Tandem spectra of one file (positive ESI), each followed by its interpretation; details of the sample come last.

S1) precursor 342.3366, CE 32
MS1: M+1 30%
57.0704 2
71.0856 2
95.0856 2
283.2632 100 C18H35O2+ loss of C3H9N
294.9572 2
342.3366 47 C21H44NO2+ (precursor)
Assignment: Likely formula C21H44NO2 ([M]+, ion C21H44NO2+). Class: Organonitrogen compounds. (p = 0.94). RT = 18.1 min.
Candidates for C21H44NO2 [M]+, with the chance of each: hexadecanoylcholine, CCCCCCCCCCCCCCCC(=O)OCC[N+](C)(C)C: 0.54; none of these: 0.46

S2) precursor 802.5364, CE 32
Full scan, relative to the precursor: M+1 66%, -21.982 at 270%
71.0730 6
81.0699 8 C6H9+
86.0964 50 C5H12N+
95.0855 7 C7H11+
146.9818 100 C2H5NaO4P+
311.2572 9 C19H35O3+
597.4874 7
619.4699 82
743.4636 33 C41H69NaO8P+ loss of C3H9N
802.5331 25 C44H78NNaO8P+ (precursor)
Assignment: [M+Na]+ of PC 36:5, C44H78NO8P. (p = 0.93). RT = 17.8 min

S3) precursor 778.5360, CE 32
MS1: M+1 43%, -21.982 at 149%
67.0544 5 C5H7+
81.0699 7 C6H9+
86.0964 37 C5H12N+
93.0701 5 C7H9+
95.0856 7 C7H11+
146.9819 100 C2H5NaO4P+
573.4863 11
595.4697 40
719.4637 19 C39H69NaO8P+ loss of C3H9N
778.5357 18 C42H78NNaO8P+ (precursor)
Assignment: [M+Na]+ of PC 34:3, C42H78NO8P. (p = 0.92). RT = 17.9 min

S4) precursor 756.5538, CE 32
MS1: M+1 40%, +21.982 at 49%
86.0964 10 C5H12N+
124.9999 7 C2H6O4P+
184.0734 100 C5H15NO4P+
Assignment: [M+H]+ of PC 34:3, C42H78NO8P (rule-based lipid annotation). RT = 17.9 min

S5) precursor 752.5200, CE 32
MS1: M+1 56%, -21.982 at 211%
67.0547 6 C5H7+
81.0702 9 C6H9+
86.0964 36 C5H12N+
95.0859 8 C7H11+
146.9818 100 C2H5NaO4P+
184.0740 9
547.4695 18 C33H64NaO4+
569.4555 49
693.4496 26
752.5269 27 C40H76NNaO8P+ (precursor)
Assignment: Likely formula C40H76NO8P ([M+Na]+, ion C40H76NNaO8P+). Class: Glycerophospholipids. (p = 0.95). RT = 17.8 min

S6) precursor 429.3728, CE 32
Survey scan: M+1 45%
57.0702 6 C4H9+
71.0857 6 C5H11+
149.0963 5 C10H13O+
163.0764 5 C10H11O2+
163.1125 14 C11H15O+
165.0910 100 C10H13O2+
177.0920 10 C11H13O2+
191.1070 8 C12H15O2+
205.1225 10 C13H17O2+
429.3767 46 C29H49O2+ (precursor)
Assignment: Ion formula C29H49O2+; adduct and structure open. Class: Prenol lipids. (p = 0.98). RT = 17.8 min.
Candidates for C29H48O2 [M+H]+, with the chance of each: Cc1c(C)c2c(c(C)c1O)CCC(C)(C=CCC(C)CCCC(C)CCCC(C)C)O2: 0.26; none of these: 0.74

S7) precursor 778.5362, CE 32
81.0696 6 C6H9+
86.0965 43 C5H12N+
95.0858 7 C7H11+
146.9818 100 C2H5NaO4P+
184.0736 6
568.5050 8 C36H67NNaO2+
573.4878 10 C37H65O4+
595.4701 48
719.4616 22 C39H69NaO8P+ loss of C3H9N
778.5356 20 C42H78NNaO8P+ (precursor)
Assignment: Likely formula C42H78NO8P ([M+Na]+, ion C42H78NNaO8P+). Class: Glycerophospholipids. (p = 0.91). RT = 18.0 min

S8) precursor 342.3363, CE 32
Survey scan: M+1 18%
57.0701 3
283.2628 100 C18H35O2+ loss of C3H9N
342.3368 48 C21H44NO2+ (precursor)
Assignment: Likely formula C21H44NO2 ([M]+, ion C21H44NO2+). (p = 0.94). RT = 17.8 min.
Candidates for C21H44NO2 [M]+, with the chance of each: hexadecanoylcholine, CCCCCCCCCCCCCCCC(=O)OCC[N+](C)(C)C: 0.54; none of these: 0.46

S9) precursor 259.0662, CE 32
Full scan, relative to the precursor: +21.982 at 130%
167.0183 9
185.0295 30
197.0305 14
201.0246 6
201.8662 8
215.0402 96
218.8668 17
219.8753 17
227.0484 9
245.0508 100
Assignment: Not annotated. RT = 18.0 min

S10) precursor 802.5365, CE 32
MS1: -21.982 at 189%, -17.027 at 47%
71.0729 7
86.0964 58 C5H12N+
95.0854 7 C7H11+
146.9819 100 C2H5NaO4P+
184.0736 53
313.2765 8
597.4865 7
619.4707 94
743.4624 35 C41H69NaO8P+ loss of C3H9N
802.5402 25 C44H78NNaO8P+ (precursor)
Assignment: Likely formula C44H78NO8P ([M+Na]+, ion C44H78NNaO8P+). Class: Glycerophospholipids. (p = 0.91). RT = 17.9 min

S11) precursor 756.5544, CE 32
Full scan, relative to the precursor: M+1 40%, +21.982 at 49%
86.0964 9 C5H12N+
125.0000 7 C2H6O4P+
184.0734 100 C5H15NO4P+
Assignment: [M+H]+ of PC 34:3, C42H78NO8P. (p = 0.97). RT = 18.0 min

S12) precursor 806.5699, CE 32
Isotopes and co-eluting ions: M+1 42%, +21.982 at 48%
86.0964 11 C5H12N+
124.9999 8 C2H6O4P+
184.0734 100 C5H15NO4P+
522.2636 3
Assignment: Lipid: PC 38:6 (C46H80NO8P, [M+H]+). RT = 17.9 min

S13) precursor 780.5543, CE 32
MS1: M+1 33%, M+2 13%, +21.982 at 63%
60.0810 2
86.0964 13 C5H12N+
124.9999 8 C2H6O4P+
146.9818 7
184.0734 100 C5H15NO4P+
780.5486 2 C44H79NO8P+ (precursor)
Assignment: Likely formula C44H78NO8P ([M+H]+, ion C44H79NO8P+). Class: Glycerophospholipids. (p = 0.99). RT = 17.9 min

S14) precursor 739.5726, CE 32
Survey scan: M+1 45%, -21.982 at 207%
86.0960 43 C5H12N+
146.9814 49 C2H5NaO4P+
184.0731 33
302.7703 10
556.5067 100 C35H67NNaO2+
680.5020 55
Assignment: [M+Na]+ of SM 35:1;O2, C40H81N2O6P. (p = 0.93). RT = 18.1 min

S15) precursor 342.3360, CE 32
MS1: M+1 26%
57.0700 2
71.0856 3
283.2632 100 C18H35O2+ loss of C3H9N
294.9580 2
342.3373 49 C21H44NO2+ (precursor)
Assignment: Likely formula C21H44NO2 ([M]+, ion C21H44NO2+). Class: Organonitrogen compounds. (p = 0.94). RT = 17.9 min.
Candidates for C21H44NO2 [M]+, with the chance of each: hexadecanoylcholine, CCCCCCCCCCCCCCCC(=O)OCC[N+](C)(C)C: 0.53; none of these: 0.47

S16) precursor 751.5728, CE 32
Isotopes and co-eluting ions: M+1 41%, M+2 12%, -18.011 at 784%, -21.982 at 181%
71.0731 4
86.0964 41 C5H12N+
104.1069 2
146.9819 40 C2H5NaO4P+
184.0738 7
528.5152 4
546.5224 2
568.5064 100 C36H67NNaO2+
692.4991 55 C38H72NNaO6P+ loss of C3H9N
751.5688 28 C41H81N2NaO6P+ (precursor)
Assignment: Likely formula C41H81N2O6P ([M+Na]+, ion C41H81N2NaO6P+). (p = 0.98). RT = 18.0 min

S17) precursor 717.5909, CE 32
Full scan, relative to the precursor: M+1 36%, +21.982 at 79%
86.0965 8 C5H12N+
125.0001 6 C2H6O4P+
184.0735 100 C5H15NO4P+
Assignment: sphingomyelin; SM 35:1;O2; C40H81N2O6P; [M+H]+. Only the total of carbons and double bonds is known. RT = 18.0 min

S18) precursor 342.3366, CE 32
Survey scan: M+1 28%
170.9959 4
174.9901 4
185.0120 5
189.0055 6
203.0223 4
283.2632 100 C18H35O2+ loss of C3H9N
310.1537 8
311.1522 6
328.1676 4
342.3382 49 C21H44NO2+ (precursor)
Assignment: Likely formula C21H44NO2 ([M]+, ion C21H44NO2+). Class: Organonitrogen compounds. (p = 0.97). RT = 18.0 min.
Candidates for C21H44NO2 [M]+, with the chance of each: hexadecanoylcholine, CCCCCCCCCCCCCCCC(=O)OCC[N+](C)(C)C: 0.57; none of these: 0.43

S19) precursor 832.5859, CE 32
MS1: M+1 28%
86.0965 12 C5H12N+
125.0000 8 C2H6O4P+
146.9817 2
184.0735 100 C5H15NO4P+
832.5764 2 C48H83NO8P+ (precursor)
Assignment: Likely formula C48H82NO8P ([M+H]+, ion C48H83NO8P+). Class: Glycerophospholipids. (p = 0.98). RT = 18.1 min

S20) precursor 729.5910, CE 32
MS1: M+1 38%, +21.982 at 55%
86.0964 9 C5H12N+
125.0000 6 C2H6O4P+
184.0734 100 C5H15NO4P+
Assignment: Level 3: SM 36:2;O2 | C41H81N2O6P | [M+H]+. RT = 18.0 min

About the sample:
Source: Homo sapiens
Mass spectrometer: Thermo Q Exactive HF-X Orbitrap
Preparation in this study: Seminal plasma (50 µL) extracted with methanol containing tryptophan-d5, dried, reconstituted in water-methanol; reversed-phase UPLC HSS T3 C18, Q Exactive HF-X Orbitrap.
Material: NIST SRM 1950 blood plasma
Run type: standard
This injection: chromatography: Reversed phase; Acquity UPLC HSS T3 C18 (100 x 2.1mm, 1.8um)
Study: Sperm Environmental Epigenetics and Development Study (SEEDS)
